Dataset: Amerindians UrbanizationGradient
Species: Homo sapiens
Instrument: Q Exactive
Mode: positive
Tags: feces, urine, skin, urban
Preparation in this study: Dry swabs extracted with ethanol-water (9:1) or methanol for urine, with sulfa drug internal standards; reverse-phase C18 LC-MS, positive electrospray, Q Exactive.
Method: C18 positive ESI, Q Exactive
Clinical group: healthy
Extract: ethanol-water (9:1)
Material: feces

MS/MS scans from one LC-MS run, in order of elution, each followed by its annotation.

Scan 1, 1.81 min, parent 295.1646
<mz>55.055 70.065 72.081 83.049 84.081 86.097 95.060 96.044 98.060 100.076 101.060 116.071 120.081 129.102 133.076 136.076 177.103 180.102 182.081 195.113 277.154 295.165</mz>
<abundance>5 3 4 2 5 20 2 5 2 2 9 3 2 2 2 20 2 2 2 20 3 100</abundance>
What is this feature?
C15H23N2O4+; most likely C15H22N2O4 as [M+H]+. No structure assigned. Estimated probability 0.77.
Peak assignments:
- 55.055 = C4H7+
- 70.065 = C4H8N+
- 72.081 = C4H10N+
- 83.049 = C5H7O+
- 84.081 = C5H10N+
- 86.097 = C5H12N+
- 95.060 = C5H7N2+
- 96.044 = C5H6NO+
- 98.060 = C5H8NO+
- 100.076 = C5H10NO+
- 101.060 = C5H9O2+
- 116.071 = C5H10NO2+
- 120.081 = C8H10N+
- 129.102 = C6H13N2O+
- 133.076 = C8H9N2+
- 136.076 = C8H10NO+
- 177.103 = C10H13N2O+
- 180.102 = C10H14NO2+
- 182.081 = C9H12NO3+
- 195.113 = C10H15N2O2+
- 277.154 = C15H21N2O3+ (H2O lost)
- 295.165 = C15H23N2O4+ (precursor)

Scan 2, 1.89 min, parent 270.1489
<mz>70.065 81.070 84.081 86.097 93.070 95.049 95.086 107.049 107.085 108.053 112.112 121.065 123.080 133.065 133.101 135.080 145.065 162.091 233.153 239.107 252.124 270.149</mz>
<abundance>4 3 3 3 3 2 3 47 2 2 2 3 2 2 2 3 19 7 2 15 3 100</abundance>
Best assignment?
C17H20NO2+; most likely C17H19NO2 as [M+H]+. No structure assigned. Class: Isoquinolines and derivatives. Estimated probability 0.92.
Peak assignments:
- 70.065 = C4H8N+
- 81.070 = C6H9+
- 84.081 = C5H10N+
- 86.097 = C5H12N+
- 93.070 = C7H9+
- 95.049 = C6H7O+
- 95.086 = C7H11+
- 107.049 = C7H7O+
- 107.085 = C8H11+
- 112.112 = C7H14N+
- 121.065 = C8H9O+
- 123.080 = C8H11O+
- 133.065 = C9H9O+
- 133.101 = C10H13+
- 135.080 = C9H11O+
- 145.065 = C10H9O+
- 162.091 = C10H12NO+
- 239.107 = C16H15O2+ (CH5N lost)
- 270.149 = C17H20NO2+ (precursor)

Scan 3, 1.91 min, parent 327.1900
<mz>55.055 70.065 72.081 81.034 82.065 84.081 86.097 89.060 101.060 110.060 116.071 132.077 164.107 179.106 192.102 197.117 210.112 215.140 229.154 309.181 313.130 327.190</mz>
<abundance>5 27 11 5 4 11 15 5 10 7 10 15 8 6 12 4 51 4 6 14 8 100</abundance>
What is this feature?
Composition C16H27N2O5+; not identified further. Estimated probability 0.97.
Peak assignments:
- 55.055 = C4H7+
- 70.065 = C4H8N+
- 72.081 = C4H10N+
- 81.034 = C5H5O+
- 82.065 = C5H8N+
- 84.081 = C5H10N+
- 86.097 = C5H12N+
- 89.060 = C4H9O2+
- 101.060 = C5H9O2+
- 110.060 = C6H8NO+
- 116.071 = C5H10NO2+
- 164.107 = C10H14NO+
- 179.106 = C11H15O2+
- 192.102 = C11H14NO2+
- 197.117 = C11H17O3+
- 210.112 = C11H16NO3+
- 215.140 = C10H19N2O3+
- 229.154 = C11H21N2O3+ (C5H6O2 lost)
- 309.181 = C16H25N2O4+ (H2O lost)
- 327.190 = C16H27N2O5+ (precursor)

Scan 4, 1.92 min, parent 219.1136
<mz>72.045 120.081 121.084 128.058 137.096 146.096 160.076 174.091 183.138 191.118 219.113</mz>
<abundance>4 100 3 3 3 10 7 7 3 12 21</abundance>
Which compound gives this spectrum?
Composition C12H15N2O2+; not identified further. Estimated probability 1.00.
Peak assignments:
- 120.081 = C8H10N+ (C4H5NO2 lost)
- 146.096 = C10H12N+ (C2H3NO2 lost)
- 160.076 = C10H10NO+ (C2H5NO lost)
- 174.091 = C11H12NO+ (CH3NO lost)
- 191.118 = C11H15N2O+ (CO lost)
- 219.113 = C12H15N2O2+ (precursor)
Structure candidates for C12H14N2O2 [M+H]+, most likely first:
- Cyclo(L-Phe-Ala), CC1NC(=O)C(Cc2ccccc2)NC1=O (46%)
- other (54%)

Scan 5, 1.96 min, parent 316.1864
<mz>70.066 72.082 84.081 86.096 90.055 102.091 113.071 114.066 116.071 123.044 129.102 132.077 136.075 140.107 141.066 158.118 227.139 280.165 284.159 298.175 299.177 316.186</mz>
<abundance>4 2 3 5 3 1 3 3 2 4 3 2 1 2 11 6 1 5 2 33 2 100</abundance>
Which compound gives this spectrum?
Composition C14H26N3O5+; not identified further. Estimated probability 0.98.
Peak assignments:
- 84.081 = C5H10N+
- 86.096 = C5H12N+
- 90.055 = C3H8NO2+
- 102.091 = C5H12NO+
- 113.071 = C5H9N2O+
- 114.066 = C4H8N3O+
- 116.071 = C5H10NO2+
- 123.044 = C7H7O2+
- 129.102 = C6H13N2O+
- 132.077 = C4H10N3O2+
- 136.075 = C8H10NO+
- 140.107 = C8H14NO+
- 141.066 = C6H9N2O2+
- 158.118 = C8H16NO2+
- 227.139 = C11H19N2O3+ (C3H7NO2 lost)
- 280.165 = C14H22N3O3+ (2 H2O lost)
- 298.175 = C14H24N3O4+ (H2O lost)
- 316.186 = C14H26N3O5+ (precursor)

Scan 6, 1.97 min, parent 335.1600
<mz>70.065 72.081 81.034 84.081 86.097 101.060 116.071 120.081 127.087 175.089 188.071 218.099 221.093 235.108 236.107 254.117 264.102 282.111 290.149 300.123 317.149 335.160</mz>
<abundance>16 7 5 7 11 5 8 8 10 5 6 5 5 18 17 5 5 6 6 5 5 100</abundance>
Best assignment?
C17H23N2O5+; most likely C17H22N2O5 as [M+H]+. No structure assigned. Estimated probability 0.74.
Peak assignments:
- 70.065 = C4H8N+
- 72.081 = C4H10N+
- 81.034 = C5H5O+
- 84.081 = C5H10N+
- 86.097 = C5H12N+
- 101.060 = C5H9O2+
- 116.071 = C5H10NO2+
- 120.081 = C8H10N+
- 127.087 = C6H11N2O+
- 188.071 = C11H10NO2+
- 221.093 = C11H13N2O3+
- 235.108 = C12H15N2O3+
- 236.107 = C16H14NO+ (CH9NO4 lost)
- 254.117 = C16H16NO2+ (CH7NO3 lost)
- 264.102 = C17H14NO2+ (H9NO3 lost)
- 300.123 = C17H18NO4+ (H2O + NH3 lost)
- 317.149 = C17H21N2O4+ (H2O lost)
- 335.160 = C17H23N2O5+ (precursor)

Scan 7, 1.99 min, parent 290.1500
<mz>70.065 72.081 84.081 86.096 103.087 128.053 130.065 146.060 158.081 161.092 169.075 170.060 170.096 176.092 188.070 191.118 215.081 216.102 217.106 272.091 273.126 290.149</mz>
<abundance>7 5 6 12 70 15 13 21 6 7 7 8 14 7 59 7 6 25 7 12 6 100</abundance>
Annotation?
C15H20N3O3+; most likely C15H19N3O3 as [M+H]+. No structure assigned. Estimated probability 0.91.
Peak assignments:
- 70.065 = C4H8N+
- 72.081 = C4H10N+
- 84.081 = C5H10N+
- 86.096 = C5H12N+
- 103.087 = C4H11N2O+
- 130.065 = C9H8N+
- 146.060 = C9H8NO+
- 158.081 = C7H12NO3+
- 161.092 = C6H13N2O3+
- 169.075 = C11H9N2+
- 170.060 = C11H8NO+
- 170.096 = C12H12N+
- 188.070 = C11H10NO2+
- 191.118 = C11H15N2O+ (C4H5NO2 lost)
- 215.081 = C12H11N2O2+ (C3H9NO lost)
- 216.102 = C13H14NO2+ (C2H6N2O lost)
- 290.149 = C15H20N3O3+ (precursor)

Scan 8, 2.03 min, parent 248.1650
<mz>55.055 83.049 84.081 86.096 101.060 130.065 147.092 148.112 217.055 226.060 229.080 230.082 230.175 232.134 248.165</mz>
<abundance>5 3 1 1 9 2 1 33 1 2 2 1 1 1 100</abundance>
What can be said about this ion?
Composition C15H22NO2+; not identified further. Estimated probability 1.00.
Peak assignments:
- 55.055 = C4H7+
- 83.049 = C5H7O+
- 84.081 = C5H10N+
- 101.060 = C5H9O2+
- 130.065 = C9H8N+
- 148.112 = C10H14N+
- 232.134 = C14H18NO2+ (CH4 lost)
- 248.165 = C15H22NO2+ (precursor)
